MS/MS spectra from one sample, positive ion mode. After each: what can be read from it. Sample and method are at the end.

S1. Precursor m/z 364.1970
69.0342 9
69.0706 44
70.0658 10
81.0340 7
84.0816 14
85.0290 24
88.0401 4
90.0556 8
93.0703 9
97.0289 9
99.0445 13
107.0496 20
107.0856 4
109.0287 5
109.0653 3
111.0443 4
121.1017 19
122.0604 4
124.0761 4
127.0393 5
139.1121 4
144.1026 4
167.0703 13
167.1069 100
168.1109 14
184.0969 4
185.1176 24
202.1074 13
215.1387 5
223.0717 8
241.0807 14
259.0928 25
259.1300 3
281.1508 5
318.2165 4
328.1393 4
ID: C16H30NO8+; most likely C16H26O8 as [M+NH4]+. No structure assigned. Confidence 0.98. Retention 4.1 min.

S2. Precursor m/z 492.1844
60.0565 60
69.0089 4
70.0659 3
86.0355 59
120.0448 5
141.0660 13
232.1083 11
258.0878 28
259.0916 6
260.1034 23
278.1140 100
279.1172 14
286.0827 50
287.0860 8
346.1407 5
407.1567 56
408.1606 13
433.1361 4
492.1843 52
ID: No annotation. Retention 4.1 min.

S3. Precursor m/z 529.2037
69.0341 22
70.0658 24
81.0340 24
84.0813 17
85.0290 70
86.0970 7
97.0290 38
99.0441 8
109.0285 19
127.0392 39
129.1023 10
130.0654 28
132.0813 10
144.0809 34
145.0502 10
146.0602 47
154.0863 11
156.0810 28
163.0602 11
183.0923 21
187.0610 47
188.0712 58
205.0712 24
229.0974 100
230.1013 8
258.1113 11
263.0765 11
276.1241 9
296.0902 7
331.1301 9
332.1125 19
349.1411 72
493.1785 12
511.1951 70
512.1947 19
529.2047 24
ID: C23H33N2O12+; most likely C23H32N2O12 as [M+H]+. No structure assigned. Confidence 0.97. Retention 4.1 min.

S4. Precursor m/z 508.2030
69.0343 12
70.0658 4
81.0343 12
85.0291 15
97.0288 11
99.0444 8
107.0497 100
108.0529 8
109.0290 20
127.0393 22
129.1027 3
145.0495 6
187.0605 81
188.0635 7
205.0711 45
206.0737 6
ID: C21H34NO13+; most likely C21H30O13 as [M+NH4]+. No structure assigned. Confidence 0.99. Retention 4.1 min.

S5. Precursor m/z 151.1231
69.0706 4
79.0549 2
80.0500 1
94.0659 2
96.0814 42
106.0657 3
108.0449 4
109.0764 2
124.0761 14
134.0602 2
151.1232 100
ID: Composition C9H15N2+; not identified further. Confidence 0.98. Retention 4.1 min.

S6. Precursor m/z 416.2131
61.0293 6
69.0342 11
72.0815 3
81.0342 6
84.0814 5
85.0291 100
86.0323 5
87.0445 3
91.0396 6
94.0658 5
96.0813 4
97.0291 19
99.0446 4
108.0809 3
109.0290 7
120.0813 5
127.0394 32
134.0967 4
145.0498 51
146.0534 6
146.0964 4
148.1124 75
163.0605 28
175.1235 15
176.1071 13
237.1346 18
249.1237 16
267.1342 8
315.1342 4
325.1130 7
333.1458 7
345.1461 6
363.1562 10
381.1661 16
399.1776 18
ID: Composition C16H34NO11+; not identified further. Confidence 0.99. Retention 4.1 min.

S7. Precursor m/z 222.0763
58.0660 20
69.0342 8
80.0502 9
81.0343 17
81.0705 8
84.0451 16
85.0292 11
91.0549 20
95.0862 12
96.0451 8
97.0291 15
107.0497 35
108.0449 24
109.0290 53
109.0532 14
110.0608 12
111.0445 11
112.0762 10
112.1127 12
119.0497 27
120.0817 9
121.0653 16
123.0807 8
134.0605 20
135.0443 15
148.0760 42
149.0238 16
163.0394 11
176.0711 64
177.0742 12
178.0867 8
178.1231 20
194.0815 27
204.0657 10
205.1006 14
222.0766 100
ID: Composition C11H12NO4+; not identified further. Confidence 1.00. Retention 4.1 min.

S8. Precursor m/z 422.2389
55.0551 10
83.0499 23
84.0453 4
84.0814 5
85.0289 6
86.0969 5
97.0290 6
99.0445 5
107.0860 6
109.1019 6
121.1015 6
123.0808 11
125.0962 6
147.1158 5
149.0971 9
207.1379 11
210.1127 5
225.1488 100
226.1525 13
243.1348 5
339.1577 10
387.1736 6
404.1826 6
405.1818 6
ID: C19H36NO9+; most likely C19H32O9 as [M+NH4]+. No structure assigned. Confidence 0.91. Retention 4.1 min.

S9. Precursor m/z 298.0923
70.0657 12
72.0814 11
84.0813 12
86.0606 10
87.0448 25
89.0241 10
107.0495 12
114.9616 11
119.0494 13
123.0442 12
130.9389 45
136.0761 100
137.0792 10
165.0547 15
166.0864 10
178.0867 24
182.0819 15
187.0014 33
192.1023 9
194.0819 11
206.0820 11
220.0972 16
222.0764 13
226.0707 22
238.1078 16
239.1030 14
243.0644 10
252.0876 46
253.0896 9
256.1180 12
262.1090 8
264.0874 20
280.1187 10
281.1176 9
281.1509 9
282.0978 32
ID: C13H16NO7+; most likely C13H15NO7 as [M+H]+. No structure assigned. Likely class: Carboxylic acids and derivatives. Confidence 0.99. Retention 4.1 min.

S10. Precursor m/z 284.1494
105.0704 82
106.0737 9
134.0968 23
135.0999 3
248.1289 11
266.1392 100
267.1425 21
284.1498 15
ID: C14H22NO5+; most likely C14H21NO5 as [M+H]+. No structure assigned. Confidence 1.00. Retention 4.2 min.
Structure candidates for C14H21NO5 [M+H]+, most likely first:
- 3,4,5,6-tetrahydroxy-2-(2-phenylethylamino)hexanal, O=CC(NCCc1ccccc1)C(O)C(O)C(O)CO (0.14)
- OCC1OC(O)(CNCCc2ccccc2)C(O)C1O (in silico) (0.05)
- OC1COC(O)(CNCCc2ccccc2)C(O)C1O (in silico) (0.05)
- OCC1(O)OC(CNCCc2ccccc2)C(O)C1O (0.03)
- something else (0.73)

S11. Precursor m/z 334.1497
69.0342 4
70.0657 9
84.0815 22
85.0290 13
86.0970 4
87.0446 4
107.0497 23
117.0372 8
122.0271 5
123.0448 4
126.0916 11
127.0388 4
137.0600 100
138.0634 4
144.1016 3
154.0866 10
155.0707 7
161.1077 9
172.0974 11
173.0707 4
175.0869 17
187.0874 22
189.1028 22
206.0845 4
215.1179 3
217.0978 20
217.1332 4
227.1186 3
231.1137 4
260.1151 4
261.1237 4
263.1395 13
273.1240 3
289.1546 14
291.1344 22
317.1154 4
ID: Composition C14H24NO8+; not identified further. Confidence 0.96. Retention 4.2 min.

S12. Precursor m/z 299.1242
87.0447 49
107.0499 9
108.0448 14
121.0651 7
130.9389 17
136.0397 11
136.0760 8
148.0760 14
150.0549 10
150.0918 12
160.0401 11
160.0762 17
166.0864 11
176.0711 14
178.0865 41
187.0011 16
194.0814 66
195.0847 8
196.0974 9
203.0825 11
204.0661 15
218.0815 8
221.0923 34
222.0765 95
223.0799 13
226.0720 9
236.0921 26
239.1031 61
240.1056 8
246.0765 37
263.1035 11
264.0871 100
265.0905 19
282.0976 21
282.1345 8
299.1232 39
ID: Composition C13H19N2O6+; not identified further. Confidence 0.98. Retention 4.2 min.

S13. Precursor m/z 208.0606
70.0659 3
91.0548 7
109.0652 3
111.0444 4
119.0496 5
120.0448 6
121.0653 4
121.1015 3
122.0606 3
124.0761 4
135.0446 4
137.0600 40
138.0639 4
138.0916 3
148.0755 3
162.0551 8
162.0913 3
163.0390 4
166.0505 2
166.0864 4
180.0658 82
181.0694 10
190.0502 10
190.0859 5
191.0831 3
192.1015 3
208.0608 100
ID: Composition C10H10NO4+; not identified further. Confidence 0.99. Retention 4.2 min.

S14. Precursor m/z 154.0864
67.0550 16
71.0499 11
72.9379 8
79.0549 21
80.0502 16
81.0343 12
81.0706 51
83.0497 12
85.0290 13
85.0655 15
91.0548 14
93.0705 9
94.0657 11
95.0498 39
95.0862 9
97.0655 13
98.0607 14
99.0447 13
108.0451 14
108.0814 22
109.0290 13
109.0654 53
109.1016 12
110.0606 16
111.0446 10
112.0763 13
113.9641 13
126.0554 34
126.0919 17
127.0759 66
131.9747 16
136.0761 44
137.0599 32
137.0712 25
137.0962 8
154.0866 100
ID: Composition C8H12NO2+; not identified further. Confidence 0.98. Retention 4.2 min.

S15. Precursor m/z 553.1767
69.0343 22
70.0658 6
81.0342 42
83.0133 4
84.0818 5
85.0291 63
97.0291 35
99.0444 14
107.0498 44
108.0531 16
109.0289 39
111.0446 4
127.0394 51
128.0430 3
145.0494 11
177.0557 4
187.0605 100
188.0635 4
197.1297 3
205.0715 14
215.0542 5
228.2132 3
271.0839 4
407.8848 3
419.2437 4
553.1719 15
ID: Composition C22H33O16+; not identified further. Confidence 0.97. Retention 4.2 min.

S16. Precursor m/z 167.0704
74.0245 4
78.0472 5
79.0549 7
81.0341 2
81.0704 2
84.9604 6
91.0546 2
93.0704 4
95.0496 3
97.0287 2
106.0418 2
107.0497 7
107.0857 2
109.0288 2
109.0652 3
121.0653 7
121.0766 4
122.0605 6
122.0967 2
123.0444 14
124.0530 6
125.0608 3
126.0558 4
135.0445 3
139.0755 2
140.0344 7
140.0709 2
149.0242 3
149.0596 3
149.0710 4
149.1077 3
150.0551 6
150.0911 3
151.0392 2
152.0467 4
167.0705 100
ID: Composition C9H11O3+; not identified further. May be an in-source fragment. Confidence 1.00. Retention 4.2 min.

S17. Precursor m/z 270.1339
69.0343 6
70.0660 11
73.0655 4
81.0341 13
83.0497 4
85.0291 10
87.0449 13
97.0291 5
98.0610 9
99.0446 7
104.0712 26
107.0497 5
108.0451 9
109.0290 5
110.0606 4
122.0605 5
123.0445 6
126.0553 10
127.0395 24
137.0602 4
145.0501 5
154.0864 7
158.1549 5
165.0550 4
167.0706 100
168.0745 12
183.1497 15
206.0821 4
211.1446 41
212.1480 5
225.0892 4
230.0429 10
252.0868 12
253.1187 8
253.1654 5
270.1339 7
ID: C13H20NO5+; most likely C13H19NO5 as [M+H]+. No structure assigned. Confidence 0.97. Retention 4.3 min.

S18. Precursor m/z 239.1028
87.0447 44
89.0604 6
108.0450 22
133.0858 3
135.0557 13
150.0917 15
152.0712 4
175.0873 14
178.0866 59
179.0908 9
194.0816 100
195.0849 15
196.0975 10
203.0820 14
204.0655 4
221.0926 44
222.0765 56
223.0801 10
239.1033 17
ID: Composition C11H15N2O4+; not identified further. Confidence 0.99. Retention 4.3 min.

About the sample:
Organism: Cyrtopodium glutiniferum
Mass spectrometer: Q Exactive Plus
Study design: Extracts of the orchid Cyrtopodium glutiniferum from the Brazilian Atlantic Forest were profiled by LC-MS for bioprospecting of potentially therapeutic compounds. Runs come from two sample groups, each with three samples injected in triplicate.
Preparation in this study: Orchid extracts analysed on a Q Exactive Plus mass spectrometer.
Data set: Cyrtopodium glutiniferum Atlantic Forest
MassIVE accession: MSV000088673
